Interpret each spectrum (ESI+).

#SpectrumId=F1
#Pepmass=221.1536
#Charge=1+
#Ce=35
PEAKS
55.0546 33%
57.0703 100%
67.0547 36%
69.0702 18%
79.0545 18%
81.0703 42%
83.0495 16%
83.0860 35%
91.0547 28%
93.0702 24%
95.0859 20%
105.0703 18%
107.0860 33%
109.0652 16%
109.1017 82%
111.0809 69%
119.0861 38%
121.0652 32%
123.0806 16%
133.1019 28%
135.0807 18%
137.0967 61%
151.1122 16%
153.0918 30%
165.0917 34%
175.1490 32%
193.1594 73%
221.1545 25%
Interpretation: Fragment formulas: 193.1594 C13H21O+, 109.1017 C8H13+, 57.0703 C4H9+. The ion is C14H21O2+. Estimated probability 1.00. It comes off at 13.5 min.

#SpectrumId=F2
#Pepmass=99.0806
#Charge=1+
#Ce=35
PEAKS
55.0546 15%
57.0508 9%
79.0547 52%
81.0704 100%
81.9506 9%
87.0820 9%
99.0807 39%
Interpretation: Likely formula C6H10O ([M+H]+, ion C6H11O+). Estimated probability 0.76. It comes off at 13.6 min.
Possible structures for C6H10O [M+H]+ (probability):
  0.12 Cyclohexanone, O=C1CCCCC1
  0.08 3-methylcyclopentanone, CC1CCC(=O)C1
  0.07 4-hexen-3-one, CC=CC(=O)CC
  0.73 none of these

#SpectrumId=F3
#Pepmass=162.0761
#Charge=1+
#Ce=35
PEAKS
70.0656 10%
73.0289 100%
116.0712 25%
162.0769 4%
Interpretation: Fragments: 116.0712 C5H10NO2+, 73.0289 C3H5O2+. The ion is C6H12NO4+. Estimated probability 0.99. It comes off at 13.4 min.

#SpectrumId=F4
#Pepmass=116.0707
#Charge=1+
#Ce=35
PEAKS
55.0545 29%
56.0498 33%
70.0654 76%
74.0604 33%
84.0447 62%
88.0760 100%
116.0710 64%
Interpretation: Assigned ions: 88.0760 C4H10NO+, 84.0447 C4H6NO+, 70.0654 C4H8N+. The ion is C5H10NO2+. Estimated probability 1.00. It comes off at 13.4 min.

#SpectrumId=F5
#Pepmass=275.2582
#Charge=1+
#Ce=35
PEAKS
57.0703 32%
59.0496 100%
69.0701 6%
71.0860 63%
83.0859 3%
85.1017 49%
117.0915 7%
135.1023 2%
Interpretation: Peaks explained: 71.0860 C5H11+, 59.0496 C3H7O+. Likely formula C16H34O3 ([M+H]+, ion C16H35O3+). Estimated probability 0.99. It comes off at 13.5 min.
Possible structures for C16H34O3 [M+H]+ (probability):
  0.11 1-(1-decoxypropan-2-yloxy)propan-2-ol, CCCCCCCCCCOCC(C)OCC(C)O
  0.08 CC(C)CCCC(C)CCOCC(C)OCC(C)O (in silico)
  0.81 none of these

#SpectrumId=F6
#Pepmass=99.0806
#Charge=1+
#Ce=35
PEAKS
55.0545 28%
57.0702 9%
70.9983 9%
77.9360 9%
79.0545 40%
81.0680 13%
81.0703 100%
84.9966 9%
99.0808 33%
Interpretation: Assigned ions: 81.0703 C6H9+, 55.0545 C4H7+. Likely formula C6H10O ([M+H]+, ion C6H11O+). Estimated probability 0.70. It comes off at 13.5 min.
Possible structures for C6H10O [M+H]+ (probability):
  0.28 Mesityl oxide, CC(=O)C=C(C)C
  0.10 Cyclohexanone, O=C1CCCCC1
  0.09 2-methyl-1-oxaspiro[2.3]hexane, CC1OC12CCC2
  0.05 5-methylbicyclo[2.1.0]pentan-1-ol, CC1C2CCC12O
  0.48 none of these

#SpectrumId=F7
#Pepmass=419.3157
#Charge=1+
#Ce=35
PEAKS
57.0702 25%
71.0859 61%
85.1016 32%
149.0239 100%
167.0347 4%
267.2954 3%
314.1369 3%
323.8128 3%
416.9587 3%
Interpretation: Fragment formulas: 149.0239 C8H5O3+, 85.1016 C6H13+, 71.0859 C5H11+, 57.0702 C4H9+. Formula C26H42O4 ([M+H]+), rings plus double bonds: 6. No structure assigned. It comes off at 13.5 min.

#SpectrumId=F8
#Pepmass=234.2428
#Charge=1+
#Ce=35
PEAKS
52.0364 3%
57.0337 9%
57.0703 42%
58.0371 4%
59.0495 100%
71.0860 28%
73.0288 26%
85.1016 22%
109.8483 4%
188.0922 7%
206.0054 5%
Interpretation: Assigned ions: 59.0495 C3H7O+, 57.0703 C4H9+. Likely formula C13H28O2 ([M+NH4]+, ion C13H32NO2+). Class: Organooxygen compounds. Estimated probability 0.92. It comes off at 13.5 min.

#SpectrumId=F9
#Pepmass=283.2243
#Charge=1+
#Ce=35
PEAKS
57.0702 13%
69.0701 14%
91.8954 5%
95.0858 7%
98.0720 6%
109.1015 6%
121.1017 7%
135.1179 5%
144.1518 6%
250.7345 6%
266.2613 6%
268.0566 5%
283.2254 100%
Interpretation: Likely formula C15H32O3 ([M+Na]+, ion C15H32NaO3+). Class: Organooxygen compounds. This ion alone may not settle the call. Estimated probability 0.90. It comes off at 13.5 min.

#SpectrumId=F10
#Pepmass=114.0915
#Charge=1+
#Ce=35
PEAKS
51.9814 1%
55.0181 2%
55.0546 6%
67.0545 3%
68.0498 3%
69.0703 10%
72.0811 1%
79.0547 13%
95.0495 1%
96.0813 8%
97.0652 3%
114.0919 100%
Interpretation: The ion is C6H12NO+. Estimated probability 1.00. It comes off at 13.5 min.

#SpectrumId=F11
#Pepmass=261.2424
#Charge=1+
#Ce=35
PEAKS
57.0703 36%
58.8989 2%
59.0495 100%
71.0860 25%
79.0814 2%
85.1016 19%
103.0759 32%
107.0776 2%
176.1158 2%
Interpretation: Fragment formulas: 103.0759 C5H11O2+, 59.0495 C3H7O+, 57.0703 C4H9+. Likely formula C15H32O3 ([M+H]+, ion C15H33O3+). Class: Organooxygen compounds. Estimated probability 0.97. It comes off at 13.5 min.
Possible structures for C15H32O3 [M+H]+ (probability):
  0.45 1-[2-(2-methoxyethoxy)ethoxy]decane, CCCCCCCCCCOCCOCCOC
  0.55 none of these

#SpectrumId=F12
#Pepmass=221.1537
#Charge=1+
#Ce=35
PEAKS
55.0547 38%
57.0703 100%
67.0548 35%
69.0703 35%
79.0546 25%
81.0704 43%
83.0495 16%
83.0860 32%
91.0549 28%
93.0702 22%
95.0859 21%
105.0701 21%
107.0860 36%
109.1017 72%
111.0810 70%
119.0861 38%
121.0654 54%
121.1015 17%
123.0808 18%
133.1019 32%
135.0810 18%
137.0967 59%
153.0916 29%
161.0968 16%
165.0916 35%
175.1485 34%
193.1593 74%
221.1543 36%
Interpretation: Peaks explained: 193.1593 C13H21O+, 111.0810 C7H11O+, 109.1017 C8H13+, 57.0703 C4H9+. The ion is C14H21O2+. Estimated probability 1.00. It comes off at 13.6 min.

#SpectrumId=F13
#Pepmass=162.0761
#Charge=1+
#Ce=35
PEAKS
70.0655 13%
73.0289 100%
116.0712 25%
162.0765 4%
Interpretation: Peaks explained: 116.0712 C5H10NO2+, 73.0289 C3H5O2+, 70.0655 C4H8N+. The ion is C6H12NO4+. Estimated probability 0.99. It comes off at 13.5 min.

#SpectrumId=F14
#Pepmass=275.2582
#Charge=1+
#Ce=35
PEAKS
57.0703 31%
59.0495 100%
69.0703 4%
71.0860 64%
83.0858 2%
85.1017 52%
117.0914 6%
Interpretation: Peaks explained: 85.1017 C6H13+, 71.0860 C5H11+, 59.0495 C3H7O+. Likely formula C16H34O3 ([M+H]+, ion C16H35O3+). Estimated probability 0.99. It comes off at 13.4 min.
Possible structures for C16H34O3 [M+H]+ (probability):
  0.11 1-(1-decoxypropan-2-yloxy)propan-2-ol, CCCCCCCCCCOCC(C)OCC(C)O
  0.08 CC(C)CCCC(C)CCOCC(C)OCC(C)O (in silico)
  0.81 none of these

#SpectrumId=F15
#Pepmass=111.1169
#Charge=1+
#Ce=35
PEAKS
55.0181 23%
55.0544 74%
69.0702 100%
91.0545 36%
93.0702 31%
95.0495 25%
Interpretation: Main product ions: 69.0702 C5H9+, 55.0544 C4H7+. The ion is C8H15+. Estimated probability 1.00. It comes off at 13.6 min.

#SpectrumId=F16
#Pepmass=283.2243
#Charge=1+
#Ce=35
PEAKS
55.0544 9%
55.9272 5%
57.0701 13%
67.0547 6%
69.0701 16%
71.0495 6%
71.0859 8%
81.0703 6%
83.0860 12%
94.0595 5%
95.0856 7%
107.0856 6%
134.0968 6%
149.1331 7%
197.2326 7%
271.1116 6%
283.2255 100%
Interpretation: Likely formula C15H32O3 ([M+Na]+, ion C15H32NaO3+). Class: Organooxygen compounds. This ion alone may not settle the call. Estimated probability 0.90. It comes off at 13.5 min.

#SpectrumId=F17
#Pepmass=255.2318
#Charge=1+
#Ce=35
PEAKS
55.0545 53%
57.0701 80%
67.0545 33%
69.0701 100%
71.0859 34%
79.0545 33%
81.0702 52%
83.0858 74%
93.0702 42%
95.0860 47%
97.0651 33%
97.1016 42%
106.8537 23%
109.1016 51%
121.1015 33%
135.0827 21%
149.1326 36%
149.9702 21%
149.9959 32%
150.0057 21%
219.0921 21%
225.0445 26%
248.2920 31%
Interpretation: The ion is C16H31O2+. Class: Fatty Acyls. Estimated probability 1.00. It comes off at 13.5 min.

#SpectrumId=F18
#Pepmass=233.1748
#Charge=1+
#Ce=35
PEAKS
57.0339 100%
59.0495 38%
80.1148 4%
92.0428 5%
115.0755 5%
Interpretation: Main product ions: 115.0755 C6H11O2+, 59.0495 C3H7O+, 57.0339 C3H5O+. Likely formula C12H24O4 ([M+H]+, ion C12H25O4+). Estimated probability 0.92. It comes off at 13.5 min.

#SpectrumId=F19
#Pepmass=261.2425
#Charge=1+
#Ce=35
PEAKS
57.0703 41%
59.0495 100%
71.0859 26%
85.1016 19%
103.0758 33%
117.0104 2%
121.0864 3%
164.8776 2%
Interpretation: Assigned ions: 59.0495 C3H7O+, 57.0703 C4H9+. Likely formula C15H32O3 ([M+H]+, ion C15H33O3+). Class: Organooxygen compounds. Estimated probability 0.97. It comes off at 13.4 min.
Possible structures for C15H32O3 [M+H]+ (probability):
  0.45 1-[2-(2-methoxyethoxy)ethoxy]decane, CCCCCCCCCCOCCOCCOC
  0.55 none of these

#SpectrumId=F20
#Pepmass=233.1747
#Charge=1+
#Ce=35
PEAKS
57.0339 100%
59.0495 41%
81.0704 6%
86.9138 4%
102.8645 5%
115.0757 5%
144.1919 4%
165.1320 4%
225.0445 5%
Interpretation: The ion is C12H25O4+. Estimated probability 0.98. It comes off at 13.4 min.
Possible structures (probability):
  0.05 C=CCOCC(C)OCC(C)OCC(C)O as [M+H]+
  0.05 Tetrapropylene glycol, CC(O)COC(C)COC(C)COC(C)CO as [M+H-H2O]+
  0.90 none of these

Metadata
Species: Vibrio cholerae
Acquired on: Thermo Fusion Orbitrap
Sample metadata: material: bacterial cells; strain: N16961 background; method: rp pos
Dataset: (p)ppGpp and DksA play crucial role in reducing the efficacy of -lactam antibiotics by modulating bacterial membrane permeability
